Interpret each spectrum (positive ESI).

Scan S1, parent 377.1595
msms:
  - [377.1584, 100, "C20H25O7+ precursor"]
  - [331.1547, 23, "C19H23O5+ (loss of CH2O2)"]
  - [359.1467, 18]
  - [359.1886, 12]
  - [313.1444, 12, "C19H21O4+ (loss of CH2O2 + H2O)"]
  - [313.1799, 12]
  - [271.1340, 12, "C17H19O3+ (loss of C3H6O4)"]
  - [341.1389, 10, "C20H21O5+ (loss of 2 H2O)"]
  - [285.1488, 9, "C18H21O3+ (loss of C2H4O4)"]
  - [295.1694, 8]
  - [359.2345, 7]
  - [299.1279, 7, "C18H19O4+ (loss of C2H6O3)"]
  - [211.1122, 7, "C15H15O+ (loss of C5H10O6)"]
  - [341.1758, 7]
  - [183.1171, 7, "C14H15+ (loss of C6H10O7)"]
  - [345.1325, 7]
  - [171.1173, 7, "C13H15+"]
  - [315.1587, 7, "C19H23O4+ (loss of CH2O3)"]
  - [173.0966, 6, "C12H13O+"]
  - [197.1327, 6, "C15H17+ (loss of C5H8O7)"]
  - [239.1435, 6, "C17H19O+ (loss of C3H6O6)"]
  - [93.0698, 6, "C7H9+"]
What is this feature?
The ion is C20H25O7+. Retention time: 394 s.

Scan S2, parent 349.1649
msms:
  - [349.1643, 100, "C19H25O6+ precursor"]
  - [331.1545, 51, "C19H23O5+ (loss of H2O)"]
  - [285.1489, 39, "C18H21O3+ (loss of CH2O2 + H2O)"]
  - [303.1590, 37, "C18H23O4+ (loss of CH2O2)"]
  - [313.1441, 28, "C19H21O4+ (loss of 2 H2O)"]
  - [243.1379, 25, "C16H19O2+ (loss of C3H6O4)"]
  - [257.1541, 22, "C17H21O2+ (loss of C2H4O4)"]
  - [197.1335, 19, "C15H17+ (loss of C4H8O6)"]
  - [239.1438, 17, "C17H19O+ (loss of C2H6O5)"]
  - [267.1387, 17, "C18H19O2+ (loss of CH6O4)"]
  - [173.0963, 16, "C12H13O+ (loss of C7H12O5)"]
  - [107.0858, 14, "C8H11+"]
  - [229.1228, 14, "C15H17O2+ (loss of C4H8O4)"]
  - [171.1168, 14, "C13H15+ (loss of C6H10O6)"]
  - [119.0857, 13, "C9H11+"]
  - [183.1173, 12, "C14H15+ (loss of C5H10O6)"]
  - [271.1327, 12, "C17H19O3+ (loss of C2H6O3)"]
  - [157.1013, 12, "C12H13+ (loss of C7H12O6)"]
  - [331.1905, 12]
  - [201.0919, 12, "C13H13O2+ (loss of C6H12O4)"]
  - [225.1279, 12, "C16H17O+ (loss of C3H8O5)"]
  - [211.1486, 11, "C16H19+ (loss of C3H6O6)"]
Identity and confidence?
The ion is C19H25O6+. Retention time: 395 s.

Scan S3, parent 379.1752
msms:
  - [379.1738, 100, "C20H27O7+ precursor"]
  - [361.1648, 52, "C20H25O6+ (loss of H2O)"]
  - [315.1586, 44, "C19H23O4+ (loss of CH2O2 + H2O)"]
  - [343.1540, 30, "C20H23O5+ (loss of 2 H2O)"]
  - [333.1699, 27, "C19H25O5+ (loss of CH2O2)"]
  - [297.1490, 27, "C19H21O3+ (loss of CH6O4)"]
  - [269.1526, 22]
  - [301.1440, 20, "C18H21O4+ (loss of C2H6O3)"]
  - [287.1639, 18, "C18H23O3+ (loss of C2H4O4)"]
  - [273.1483, 16, "C17H21O3+ (loss of C3H6O4)"]
  - [255.1382, 15, "C17H19O2+ (loss of C3H8O5)"]
  - [362.1682, 15]
  - [157.1015, 15, "C12H13+"]
  - [325.1432, 14, "C20H21O4+ (loss of 3 H2O)"]
  - [171.1169, 14, "C13H15+"]
  - [227.1429, 14, "C16H19O+ (loss of C4H8O6)"]
  - [241.1223, 14, "C16H17O2+ (loss of C4H10O5)"]
  - [343.1915, 13]
  - [119.0858, 13, "C9H11+"]
  - [319.1553, 13, "C18H23O5+ (loss of C2H4O2)"]
  - [217.1225, 13, "C14H17O2+ (loss of C6H10O5)"]
  - [185.1325, 13, "C14H17+ (loss of C6H10O7)"]
Best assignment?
C20H27O7+; most likely C20H26O7 as [M+H]+. No structure assigned. Retention time: 400 s.

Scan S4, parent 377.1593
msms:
  - [377.1578, 100, "C20H25O7+ precursor"]
  - [359.1486, 29, "C20H23O6+ (loss of H2O)"]
  - [331.1540, 24, "C19H23O5+ (loss of CH2O2)"]
  - [313.1434, 16, "C19H21O4+ (loss of CH2O2 + H2O)"]
  - [359.1868, 15]
  - [313.1803, 13]
  - [341.1706, 12]
  - [341.1421, 11]
  - [285.1496, 11, "C18H21O3+ (loss of C2H4O4)"]
  - [271.1334, 9, "C17H19O3+ (loss of C3H6O4)"]
  - [157.1019, 8, "C12H13+"]
  - [267.1377, 8, "C18H19O2+ (loss of C2H6O5)"]
  - [197.1334, 8, "C15H17+ (loss of C5H8O7)"]
  - [331.1908, 7]
  - [171.1176, 7, "C13H15+"]
  - [173.0965, 7, "C12H13O+"]
  - [185.0961, 7, "C13H13O+ (loss of C7H12O6)"]
  - [269.1537, 7, "C18H21O2+ (loss of C2H4O5)"]
  - [317.1386, 7, "C18H21O5+ (loss of C2H4O2)"]
  - [299.1294, 7]
  - [107.0859, 7, "C8H11+"]
  - [333.1688, 7]
What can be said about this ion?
The ion is C20H25O7+. Retention time: 400 s.

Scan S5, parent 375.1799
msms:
  - [375.1805, 100, "C21H27O6+ precursor"]
  - [357.1710, 20, "C21H25O5+ (loss of H2O)"]
  - [311.1642, 16, "C20H23O3+ (loss of CH2O2 + H2O)"]
  - [329.1744, 14, "C20H25O4+ (loss of CH2O2)"]
  - [357.1329, 13]
  - [339.1580, 12]
  - [283.1689, 9, "C19H23O2+ (loss of C2H4O4)"]
  - [171.1167, 9, "C13H15+"]
  - [283.1333, 8, "C18H19O3+ (loss of C3H8O3)"]
  - [311.1287, 8, "C19H19O4+ (loss of C2H8O2)"]
  - [357.2059, 8]
  - [329.1375, 7]
  - [315.1603, 7, "C19H23O4+ (loss of C2H4O2)"]
  - [173.0974, 7]
  - [169.1012, 7, "C13H13+"]
  - [199.1121, 7, "C14H15O+ (loss of C7H12O5)"]
  - [265.1216, 7]
  - [269.1544, 7, "C18H21O2+ (loss of C3H6O4)"]
  - [331.1516, 7]
  - [159.1174, 7, "C12H15+"]
  - [255.1388, 7, "C17H19O2+ (loss of C4H8O4)"]
  - [107.0856, 7, "C8H11+"]
Best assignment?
The ion is C21H27O6+. Retention time: 400 s.

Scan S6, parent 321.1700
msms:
  - [321.1695, 100, "C18H25O5+ precursor"]
  - [99.0442, 70, "C5H7O2+"]
  - [303.1595, 57, "C18H23O4+ (loss of H2O)"]
  - [275.1649, 41, "C17H23O3+ (loss of CH2O2)"]
  - [257.1533, 40, "C17H21O2+ (loss of CH2O2 + H2O)"]
  - [100.0476, 33]
  - [285.1489, 28, "C18H21O3+ (loss of 2 H2O)"]
  - [303.1234, 25]
  - [261.1483, 20, "C16H21O3+ (loss of C2H4O2)"]
  - [275.1283, 20, "C16H19O4+ (loss of C2H6O)"]
  - [215.1430, 19, "C15H19O+ (loss of C3H6O4)"]
  - [159.1163, 17, "C12H15+ (loss of C6H10O5)"]
  - [257.1201, 17]
  - [175.1123, 17, "C12H15O+ (loss of C6H10O4)"]
  - [173.0966, 17, "C12H13O+ (loss of C6H12O4)"]
  - [157.1015, 16, "C12H13+ (loss of C6H12O5)"]
  - [243.1383, 16, "C16H19O2+ (loss of C2H6O3)"]
  - [171.1172, 16, "C13H15+ (loss of C5H10O5)"]
  - [187.1125, 15, "C13H15O+ (loss of C5H10O4)"]
  - [159.0812, 15, "C11H11O+ (loss of C7H14O4)"]
  - [229.1231, 15, "C15H17O2+ (loss of C3H8O3)"]
  - [215.1073, 15, "C14H15O2+ (loss of C4H10O3)"]
What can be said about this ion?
C18H25O5+; most likely C18H24O5 as [M+H]+. No structure assigned. Retention time: 401 s.

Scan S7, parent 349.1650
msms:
  - [349.1635, 100, "C19H25O6+ precursor"]
  - [331.1546, 43, "C19H23O5+ (loss of H2O)"]
  - [285.1492, 40, "C18H21O3+ (loss of CH2O2 + H2O)"]
  - [303.1594, 28, "C18H23O4+ (loss of CH2O2)"]
  - [243.1385, 26, "C16H19O2+ (loss of C3H6O4)"]
  - [313.1442, 24, "C19H21O4+ (loss of 2 H2O)"]
  - [257.1549, 19, "C17H21O2+ (loss of C2H4O4)"]
  - [331.1917, 17]
  - [267.1393, 17, "C18H19O2+ (loss of CH6O4)"]
  - [159.1166, 16, "C12H15+ (loss of C7H10O6)"]
  - [271.1339, 16, "C17H19O3+ (loss of C2H6O3)"]
  - [197.1326, 15, "C15H17+ (loss of C4H8O6)"]
  - [285.1852, 14]
  - [171.1174, 13, "C13H15+ (loss of C6H10O6)"]
  - [119.0859, 13, "C9H11+"]
  - [107.0858, 13, "C8H11+"]
  - [183.1175, 12, "C14H15+ (loss of C5H10O6)"]
  - [157.1012, 12, "C12H13+ (loss of C7H12O6)"]
  - [303.1232, 12, "C17H19O5+ (loss of C2H6O)"]
  - [225.1285, 12, "C16H17O+ (loss of C3H8O5)"]
  - [239.1438, 12, "C17H19O+ (loss of C2H6O5)"]
  - [145.1013, 12, "C11H13+"]
Annotation?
C19H25O6+; most likely C19H24O6 as [M+H]+. No structure assigned. Retention time: 401 s.

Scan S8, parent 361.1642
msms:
  - [361.1631, 100, "C20H25O6+ precursor"]
  - [343.1543, 22, "C20H23O5+ (loss of H2O)"]
  - [297.1491, 19, "C19H21O3+ (loss of CH2O2 + H2O)"]
  - [315.1595, 14, "C19H23O4+ (loss of CH2O2)"]
  - [269.1542, 9, "C18H21O2+ (loss of C2H4O4)"]
  - [343.1916, 7]
  - [325.1447, 7, "C20H21O4+ (loss of 2 H2O)"]
  - [107.0856, 7, "C8H11+"]
  - [171.1175, 7, "C13H15+ (loss of C7H10O6)"]
  - [157.1015, 6, "C12H13+"]
  - [301.1447, 6, "C18H21O4+ (loss of C2H4O2)"]
  - [251.1435, 6, "C18H19O+ (loss of C2H6O5)"]
  - [187.1116, 6, "C13H15O+ (loss of C7H10O5)"]
  - [255.1383, 6, "C17H19O2+ (loss of C3H6O4)"]
  - [173.0960, 5, "C12H13O+ (loss of C8H12O5)"]
  - [145.1013, 5, "C11H13+"]
  - [297.1861, 5]
  - [213.1279, 5, "C15H17O+ (loss of C5H8O5)"]
  - [209.1332, 5, "C16H17+ (loss of C4H8O6)"]
  - [133.1013, 5, "C10H13+"]
  - [195.1174, 5, "C15H15+ (loss of C5H10O6)"]
  - [283.1326, 5, "C18H19O3+ (loss of C2H6O3)"]
Identity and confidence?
The ion is C20H25O6+. Retention time: 402 s.

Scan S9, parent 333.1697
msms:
  - [333.1693, 100, "C19H25O5+ precursor"]
  - [315.1592, 49, "C19H23O4+ (loss of H2O)"]
  - [287.1642, 25, "C18H23O3+ (loss of CH2O2)"]
  - [269.1539, 25, "C18H21O2+ (loss of CH2O2 + H2O)"]
  - [315.1222, 24]
  - [227.1443, 18, "C16H19O+ (loss of C3H6O4)"]
  - [297.1491, 16, "C19H21O3+ (loss of 2 H2O)"]
  - [159.1171, 14, "C12H15+ (loss of C7H10O5)"]
  - [171.1174, 14, "C13H15+ (loss of C6H10O5)"]
  - [185.1325, 14, "C14H17+ (loss of C5H8O5)"]
  - [119.0856, 13, "C9H11+"]
  - [241.1218, 13, "C16H17O2+ (loss of C3H8O3)"]
  - [157.1012, 12, "C12H13+ (loss of C7H12O5)"]
  - [315.1947, 12]
  - [287.1283, 11, "C17H19O4+ (loss of C2H6O)"]
  - [209.1323, 11, "C16H17+ (loss of C3H8O5)"]
  - [183.1176, 11, "C14H15+ (loss of C5H10O5)"]
  - [227.1066, 11, "C15H15O2+ (loss of C4H10O3)"]
  - [199.1482, 10, "C15H19+ (loss of C4H6O5)"]
  - [213.1278, 10, "C15H17O+ (loss of C4H8O4)"]
  - [241.1598, 10, "C17H21O+ (loss of C2H4O4)"]
  - [245.1547, 10, "C16H21O2+ (loss of C3H4O3)"]
What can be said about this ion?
The ion is C19H25O5+. Retention time: 403 s.

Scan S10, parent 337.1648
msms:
  - [337.1649, 100, "C18H25O6+ precursor"]
  - [319.1548, 67, "C18H23O5+ (loss of H2O)"]
  - [273.1491, 60, "C17H21O3+ (loss of CH2O2 + H2O)"]
  - [291.1596, 55, "C17H23O4+ (loss of CH2O2)"]
  - [301.1439, 34, "C18H21O4+ (loss of 2 H2O)"]
  - [231.1385, 32, "C15H19O2+ (loss of C3H6O4)"]
  - [245.1544, 31, "C16H21O2+ (loss of C2H4O4)"]
  - [255.1394, 30]
  - [175.1120, 24, "C12H15O+ (loss of C6H10O5)"]
  - [159.1175, 24, "C12H15+ (loss of C6H10O6)"]
  - [319.1908, 24]
  - [217.1228, 23, "C14H17O2+ (loss of C4H8O4)"]
  - [107.0857, 21, "C8H11+"]
  - [157.1018, 20, "C12H13+ (loss of C6H12O6)"]
  - [227.1438, 20, "C16H19O+ (loss of C2H6O5)"]
  - [171.1171, 19, "C13H15+ (loss of C5H10O6)"]
  - [173.0961, 19, "C12H13O+ (loss of C6H12O5)"]
  - [185.1326, 19, "C14H17+ (loss of C4H8O6)"]
  - [189.0912, 19, "C12H13O2+ (loss of C6H12O4)"]
  - [213.1275, 18, "C15H17O+ (loss of C3H8O5)"]
  - [133.1013, 18, "C10H13+"]
  - [199.1487, 18, "C15H19+ (loss of C3H6O6)"]
What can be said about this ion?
C18H25O6+; most likely C18H24O6 as [M+H]+. No structure assigned. Retention time: 404 s.

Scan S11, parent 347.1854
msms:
  - [347.1851, 100, "C20H27O5+ precursor"]
  - [329.1754, 32, "C20H25O4+ (loss of H2O)"]
  - [283.1690, 23, "C19H23O2+ (loss of CH2O2 + H2O)"]
  - [329.1380, 21]
  - [301.1435, 20, "C18H21O4+ (loss of C2H6O)"]
  - [255.1384, 19, "C17H19O2+ (loss of C3H8O3)"]
  - [283.1334, 19, "C18H19O3+ (loss of C2H8O2)"]
  - [301.1804, 19, "C19H25O3+ (loss of CH2O2)"]
  - [311.1661, 16]
  - [171.1174, 13, "C13H15+ (loss of C7H12O5)"]
  - [197.1329, 12, "C15H17+ (loss of C5H10O5)"]
  - [241.1229, 12, "C16H17O2+ (loss of C4H10O3)"]
  - [227.1072, 12, "C15H15O2+ (loss of C5H12O3)"]
  - [269.1539, 12, "C18H21O2+ (loss of C2H6O3)"]
  - [145.1013, 11, "C11H13+"]
  - [255.1751, 11, "C18H23O+ (loss of C2H4O4)"]
  - [119.0857, 11, "C9H11+"]
  - [209.1330, 11, "C16H17+ (loss of C4H10O5)"]
  - [159.1176, 10, "C12H15+ (loss of C8H12O5)"]
  - [121.1013, 10, "C9H13+"]
  - [241.1590, 10, "C17H21O+ (loss of C3H6O4)"]
  - [185.1329, 10, "C14H17+ (loss of C6H10O5)"]
Best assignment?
The ion is C20H27O5+. Retention time: 404 s.

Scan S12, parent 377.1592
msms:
  - [315.1594, 100, "C19H23O4+ (loss of CH2O3)"]
  - [361.1646, 94]
  - [343.1543, 77]
  - [333.1695, 62, "C19H25O5+ (loss of CO2)"]
  - [287.1644, 53, "C18H23O3+ (loss of C2H2O4)"]
  - [269.1548, 49, "C18H21O2+ (loss of C2H4O5)"]
  - [273.1488, 42, "C17H21O3+ (loss of C3H4O4)"]
  - [297.1498, 42, "C19H21O3+ (loss of CH4O4)"]
  - [301.1440, 41, "C18H21O4+ (loss of C2H4O3)"]
  - [157.1014, 37, "C12H13+"]
  - [283.1336, 37, "C18H19O3+ (loss of C2H6O4)"]
  - [171.1173, 36, "C13H15+"]
  - [255.1378, 36, "C17H19O2+ (loss of C3H6O5)"]
  - [241.1224, 34, "C16H17O2+ (loss of C4H8O5)"]
  - [195.1174, 32, "C15H15+ (loss of C5H10O7)"]
  - [159.1173, 31, "C12H15+"]
  - [217.1229, 30, "C14H17O2+ (loss of C6H8O5)"]
  - [121.0650, 29, "C8H9O+"]
  - [109.1014, 28, "C8H13+"]
  - [199.1121, 27, "C14H15O+ (loss of C6H10O6)"]
  - [319.1548, 27, "C18H23O5+ (loss of C2H2O2)"]
  - [109.0649, 27, "C7H9O+"]
Annotation?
The ion is C20H25O7+. Retention time: 406 s.

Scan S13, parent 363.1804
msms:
  - [363.1796, 100, "C20H27O6+ precursor"]
  - [345.1702, 46, "C20H25O5+ (loss of H2O)"]
  - [299.1639, 26, "C19H23O3+ (loss of CH2O2 + H2O)"]
  - [317.1752, 24, "C19H25O4+ (loss of CH2O2)"]
  - [327.1597, 21, "C20H23O4+ (loss of 2 H2O)"]
  - [345.1323, 15]
  - [303.1600, 14, "C18H23O4+ (loss of C2H4O2)"]
  - [257.1537, 14, "C17H21O2+ (loss of C3H6O4)"]
  - [299.1286, 13, "C18H19O4+ (loss of C2H8O2)"]
  - [199.1118, 13, "C14H15O+ (loss of C6H12O5)"]
  - [271.1698, 13, "C18H23O2+ (loss of C2H4O4)"]
  - [157.1015, 13, "C12H13+"]
  - [281.1530, 12, "C19H21O2+ (loss of CH6O4)"]
  - [317.1395, 12, "C18H21O5+ (loss of C2H6O)"]
  - [81.0701, 12, "C6H9+"]
  - [257.1170, 11, "C16H17O3+ (loss of C4H10O3)"]
  - [239.1430, 10, "C17H19O+ (loss of C3H8O5)"]
  - [185.1331, 10, "C14H17+ (loss of C6H10O6)"]
  - [253.1592, 10, "C18H21O+ (loss of C2H6O5)"]
  - [173.0967, 10, "C12H13O+ (loss of C8H14O5)"]
  - [161.0961, 10, "C11H13O+"]
  - [143.0859, 10, "C11H11+"]
Which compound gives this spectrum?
C20H27O6+; most likely C20H26O6 as [M+H]+. No structure assigned. Retention time: 408 s.

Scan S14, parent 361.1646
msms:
  - [361.1632, 100, "C20H25O6+ precursor"]
  - [343.1543, 18, "C20H23O5+ (loss of H2O)"]
  - [315.1592, 13, "C19H23O4+ (loss of CH2O2)"]
  - [297.1489, 10, "C19H21O3+ (loss of CH2O2 + H2O)"]
  - [325.1459, 8]
  - [269.1541, 8, "C18H21O2+ (loss of C2H4O4)"]
  - [343.1923, 7]
  - [173.0966, 6, "C12H13O+ (loss of C8H12O5)"]
  - [227.1434, 5, "C16H19O+ (loss of C4H6O5)"]
  - [157.1014, 5, "C12H13+"]
  - [283.1340, 5, "C18H19O3+ (loss of C2H6O3)"]
  - [251.1429, 5, "C18H19O+ (loss of C2H6O5)"]
  - [209.1338, 5]
  - [255.1391, 5, "C17H19O2+ (loss of C3H6O4)"]
  - [297.1842, 4]
  - [171.1169, 4, "C13H15+ (loss of C7H10O6)"]
  - [145.1017, 4, "C11H13+"]
  - [187.1117, 4, "C13H15O+ (loss of C7H10O5)"]
  - [169.1018, 4, "C13H13+ (loss of C7H12O6)"]
  - [119.0858, 4, "C9H11+"]
  - [241.1221, 4, "C16H17O2+ (loss of C4H8O4)"]
  - [199.1116, 4, "C14H15O+ (loss of C6H10O5)"]
Annotation?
The ion is C20H25O6+. Retention time: 409 s.

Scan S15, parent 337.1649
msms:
  - [337.1634, 100, "C18H25O6+ precursor"]
  - [319.1542, 71, "C18H23O5+ (loss of H2O)"]
  - [273.1488, 52, "C17H21O3+ (loss of CH2O2 + H2O)"]
  - [291.1595, 51, "C17H23O4+ (loss of CH2O2)"]
  - [301.1441, 40, "C18H21O4+ (loss of 2 H2O)"]
  - [245.1538, 34, "C16H21O2+ (loss of C2H4O4)"]
  - [213.1273, 30, "C15H17O+ (loss of C3H8O5)"]
  - [227.1425, 28, "C16H19O+ (loss of C2H6O5)"]
  - [159.1172, 27, "C12H15+ (loss of C6H10O6)"]
  - [259.1326, 26, "C16H19O3+ (loss of C2H6O3)"]
  - [231.1386, 26, "C15H19O2+ (loss of C3H6O4)"]
  - [171.1169, 26, "C13H15+ (loss of C5H10O6)"]
  - [157.1017, 25, "C12H13+ (loss of C6H12O6)"]
  - [185.1327, 24, "C14H17+ (loss of C4H8O6)"]
  - [121.1013, 23, "C9H13+"]
  - [217.1229, 23, "C14H17O2+ (loss of C4H8O4)"]
  - [119.0856, 22, "C9H11+"]
  - [255.1387, 22, "C17H19O2+ (loss of CH6O4)"]
  - [145.1013, 21, "C11H13+ (loss of C7H12O6)"]
  - [189.1277, 20, "C13H17O+ (loss of C5H8O5)"]
  - [319.1901, 20]
  - [203.1066, 20, "C13H15O2+ (loss of C5H10O4)"]
What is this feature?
C18H25O6+; most likely C18H24O6 as [M+H]+. No structure assigned. Retention time: 410 s.

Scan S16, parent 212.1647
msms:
  - [212.1647, 100, "C12H22NO2+ precursor"]
  - [166.1592, 92, "C11H20N+ (loss of CH2O2)"]
  - [149.1327, 69, "C11H17+ (loss of CH5NO2)"]
  - [83.0857, 38, "C6H11+ (loss of C6H11NO2)"]
  - [93.0700, 32, "C7H9+ (loss of C5H13NO2)"]
  - [81.0701, 30, "C6H9+ (loss of C6H13NO2)"]
  - [107.0856, 24, "C8H11+ (loss of C4H11NO2)"]
  - [88.9527, 21]
  - [167.1433, 19, "C11H19O+ (loss of CH3NO)"]
  - [159.1169, 18, "C12H15+ (loss of 2 H2O + NH3)"]
  - [121.1013, 18, "C9H13+ (loss of C3H9NO2)"]
  - [184.1695, 14, "C11H22NO+ (loss of CO)"]
  - [97.0649, 14, "C6H9O+ (loss of C6H13NO)"]
  - [95.0856, 13, "C7H11+ (loss of C5H11NO2)"]
  - [111.0804, 12, "C7H11O+ (loss of C5H11NO)"]
  - [109.1013, 10, "C8H13+ (loss of C4H9NO2)"]
  - [135.1169, 9, "C10H15+ (loss of C2H7NO2)"]
  - [100.0758, 8, "C5H10NO+ (loss of C7H12O)"]
  - [79.0546, 8, "C6H7+ (loss of C6H15NO2)"]
  - [147.9897, 8]
  - [114.0915, 7, "C6H12NO+ (loss of C6H10O)"]
  - [194.1536, 7, "C12H20NO+ (loss of H2O)"]
Best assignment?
The ion is C12H22NO2+. Retention time: 412 s.

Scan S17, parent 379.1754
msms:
  - [379.1743, 100, "C20H27O7+ precursor"]
  - [361.1651, 35, "C20H25O6+ (loss of H2O)"]
  - [315.1588, 28, "C19H23O4+ (loss of CH2O2 + H2O)"]
  - [269.1544, 24, "C18H21O2+ (loss of C2H6O5)"]
  - [287.1649, 21, "C18H23O3+ (loss of C2H4O4)"]
  - [333.1708, 21, "C19H25O5+ (loss of CH2O2)"]
  - [343.1540, 21, "C20H23O5+ (loss of 2 H2O)"]
  - [297.1487, 17, "C19H21O3+ (loss of CH6O4)"]
  - [255.1387, 14, "C17H19O2+ (loss of C3H8O5)"]
  - [319.1547, 14, "C18H23O5+ (loss of C2H4O2)"]
  - [109.0651, 13, "C7H9O+"]
  - [119.0856, 13, "C9H11+"]
  - [301.1433, 12, "C18H21O4+ (loss of C2H6O3)"]
  - [107.0858, 12, "C8H11+"]
  - [362.1676, 11]
  - [343.1910, 11]
  - [177.0916, 11, "C11H13O2+"]
  - [171.1172, 11, "C13H15+"]
  - [271.1688, 11, "C18H23O2+ (loss of C2H4O5)"]
  - [199.1123, 11, "C14H15O+ (loss of C6H12O6)"]
  - [273.1493, 11, "C17H21O3+ (loss of C3H6O4)"]
  - [361.2021, 10]
Best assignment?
C20H27O7+; most likely C20H26O7 as [M+H]+. No structure assigned. Retention time: 412 s.

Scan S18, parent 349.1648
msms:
  - [349.1633, 100, "C19H25O6+ precursor"]
  - [331.1542, 54, "C19H23O5+ (loss of H2O)"]
  - [303.1596, 40, "C18H23O4+ (loss of CH2O2)"]
  - [285.1489, 38, "C18H21O3+ (loss of CH2O2 + H2O)"]
  - [257.1539, 31, "C17H21O2+ (loss of C2H4O4)"]
  - [331.1911, 24]
  - [313.1445, 22, "C19H21O4+ (loss of 2 H2O)"]
  - [271.1335, 19, "C17H19O3+ (loss of C2H6O3)"]
  - [159.1174, 19, "C12H15+ (loss of C7H10O6)"]
  - [243.1384, 18, "C16H19O2+ (loss of C3H6O4)"]
  - [267.1384, 16, "C18H19O2+ (loss of CH6O4)"]
  - [229.1229, 15, "C15H17O2+ (loss of C4H8O4)"]
  - [187.1119, 15, "C13H15O+ (loss of C6H10O5)"]
  - [313.1812, 14]
  - [145.1012, 14, "C11H13+"]
  - [157.1016, 14, "C12H13+ (loss of C7H12O6)"]
  - [215.1073, 13, "C14H15O2+ (loss of C5H10O4)"]
  - [285.1839, 13]
  - [197.1328, 12, "C15H17+ (loss of C4H8O6)"]
  - [105.0701, 12, "C8H9+"]
  - [211.1130, 12, "C15H15O+ (loss of C4H10O5)"]
  - [239.1423, 12]
Best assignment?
C19H25O6+; most likely C19H24O6 as [M+H]+. No structure assigned. Retention time: 413 s.

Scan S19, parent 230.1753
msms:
  - [212.1648, 100, "C12H22NO2+ (loss of H2O)"]
  - [166.1593, 24, "C11H20N+ (loss of CH2O2 + H2O)"]
  - [149.1328, 21, "C11H17+ (loss of CH7NO3)"]
  - [195.1382, 14, "C12H19O2+ (loss of H2O + NH3)"]
  - [167.1432, 8, "C11H19O+ (loss of CH5NO2)"]
  - [177.1274, 8, "C12H17O+ (loss of 2 H2O + NH3)"]
  - [81.0701, 7, "C6H9+ (loss of C6H15NO3)"]
  - [83.0857, 7, "C6H11+ (loss of C6H13NO3)"]
  - [159.1171, 6, "C12H15+ (loss of H9NO3)"]
  - [107.0856, 5, "C8H11+ (loss of C4H13NO3)"]
  - [97.0652, 5, "C6H9O+ (loss of C6H15NO2)"]
  - [93.0702, 5, "C7H9+ (loss of C5H15NO3)"]
  - [184.1698, 5, "C11H22NO+ (loss of CH2O2)"]
  - [135.1168, 5, "C10H15+ (loss of C2H9NO3)"]
  - [121.1013, 4]
  - [194.1544, 4]
  - [111.0805, 4]
  - [109.1013, 4]
  - [213.1477, 4]
  - [95.0855, 3]
Identity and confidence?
C12H24NO3+; most likely C12H23NO3 as [M+H]+. No structure assigned. Likely class: Fatty Acyls. Retention time: 413 s.
Possible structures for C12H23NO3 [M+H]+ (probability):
  12-amino-12-oxododecanoic acid, NC(=O)CCCCCCCCCCC(=O)O (in silico) 21%
  other 79%

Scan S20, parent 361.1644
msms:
  - [361.1630, 100, "C20H25O6+ precursor"]
  - [343.1542, 21, "C20H23O5+ (loss of H2O)"]
  - [315.1597, 13, "C19H23O4+ (loss of CH2O2)"]
  - [297.1490, 11, "C19H21O3+ (loss of CH2O2 + H2O)"]
  - [325.1430, 8, "C20H21O4+ (loss of 2 H2O)"]
  - [269.1539, 8, "C18H21O2+ (loss of C2H4O4)"]
  - [157.1014, 8, "C12H13+"]
  - [343.1910, 6]
  - [227.1435, 6, "C16H19O+ (loss of C4H6O5)"]
  - [183.1172, 6, "C14H15+ (loss of C6H10O6)"]
  - [255.1382, 6, "C17H19O2+ (loss of C3H6O4)"]
  - [195.1173, 5, "C15H15+ (loss of C5H10O6)"]
  - [251.1449, 5]
  - [135.0809, 5, "C9H11O+"]
  - [159.1174, 5, "C12H15+"]
  - [325.1818, 5]
  - [173.0962, 5, "C12H13O+ (loss of C8H12O5)"]
  - [119.0858, 4, "C9H11+"]
  - [123.0807, 4, "C8H11O+"]
  - [171.1169, 4, "C13H15+ (loss of C7H10O6)"]
  - [223.1490, 4, "C17H19+ (loss of C3H6O6)"]
  - [283.1339, 4, "C18H19O3+ (loss of C2H6O3)"]
What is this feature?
The ion is C20H25O6+. Retention time: 415 s.

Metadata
Source given for the study: environmental samples
MS platform: Q Exactive
Sample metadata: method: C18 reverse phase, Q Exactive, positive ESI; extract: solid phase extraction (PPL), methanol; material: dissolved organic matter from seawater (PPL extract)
Project: Lab ETNP 2017 and 2018
Accession: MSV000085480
